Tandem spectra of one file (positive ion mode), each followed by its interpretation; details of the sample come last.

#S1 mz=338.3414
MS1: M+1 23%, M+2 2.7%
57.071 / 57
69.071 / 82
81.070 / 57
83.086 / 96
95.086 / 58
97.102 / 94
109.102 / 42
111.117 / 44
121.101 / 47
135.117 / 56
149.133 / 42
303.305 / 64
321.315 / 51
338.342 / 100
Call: FA 22:1 amide, C22H43NO, [M+H]+ (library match). Belongs to fatty acid amide. Elutes at 11.3 min. Collision energy 35.
Fragment ions: 338.342 = C22H44NO+ precursor; 321.315 = C22H41O+ (NH3 lost); 303.305 = C22H39+ (H2O + NH3 lost); 149.133 = C11H17+; 135.117 = C10H15+; 121.101 = C9H13+; 111.117 = C8H15+; 109.102 = C8H13+; 97.102 = C7H13+; 95.086 = C7H11+; 83.086 = C6H11+; 81.070 = C6H9+; 69.071 = C5H9+; 57.071 = C4H9+

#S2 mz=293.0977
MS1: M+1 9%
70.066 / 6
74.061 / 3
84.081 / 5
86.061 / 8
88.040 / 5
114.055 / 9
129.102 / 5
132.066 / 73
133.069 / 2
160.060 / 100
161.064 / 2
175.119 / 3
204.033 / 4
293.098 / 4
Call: EDTA, C10H16N2O8, [M+H]+, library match (level 2). SMILES O=C(O)CN(CCN(CC(=O)O)CC(=O)O)CC(=O)O. (Carboxylic acids and derivatives). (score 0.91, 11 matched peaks). Elutes at 11.3 min. Collision energy 35.
Fragment ions: 293.098 = C10H17N2O8+ precursor; 160.060 = C6H10NO4+ (piece *CCN(CC(=O)O)CC(=O)O); 132.066 = C5H10NO3+; 114.055 = C5H8NO2+; 88.040 = C3H6NO2+; 86.061 = C4H8NO+; 74.061 = C3H8NO+

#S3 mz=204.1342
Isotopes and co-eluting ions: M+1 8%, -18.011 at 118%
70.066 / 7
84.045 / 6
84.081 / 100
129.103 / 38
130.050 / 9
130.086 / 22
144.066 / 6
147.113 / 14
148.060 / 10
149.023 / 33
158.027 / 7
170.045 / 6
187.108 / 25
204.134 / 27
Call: Ion C8H18N3O3+, likely [M+H]+ of C8H17N3O3; structure open. Likely class: Carboxylic acids and derivatives. (p = 0.96). Elutes at 11.4 min. Collision energy 35.
Chance of each structure for C8H17N3O3 [M+H]+: GK dipeptide, NCCCCC(NC(=O)CN)C(=O)O 0.49; lysylglycine, NCCCCC(N)C(=O)NCC(=O)O 0.10; other 0.41
Fragment ions: 204.134 = C8H18N3O3+ precursor; 187.108 = C8H15N2O3+ (NH3 lost); 147.113 = C6H15N2O2+ (C2H3NO lost); 144.066 = C6H10NO3+ (C2H8N2 lost); 130.086 = C6H12NO2+ (C2H6N2O lost); 130.050 = C5H8NO3+ (C3H10N2 lost); 129.103 = C6H13N2O+ (C2H5NO2 lost); 84.081 = C5H10N+; 84.045 = C4H6NO+; 70.066 = C4H8N+

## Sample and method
Organism or sample type: Bacteroides thetaiotaomicron
Instrument: Thermo Q-Exactive HF
Material: microbial cells
Treatment: 13C-labelled inulin tracer
Method: HILIC-HRMS
Time: 24 h
Strain: ATCC 29148
Sample: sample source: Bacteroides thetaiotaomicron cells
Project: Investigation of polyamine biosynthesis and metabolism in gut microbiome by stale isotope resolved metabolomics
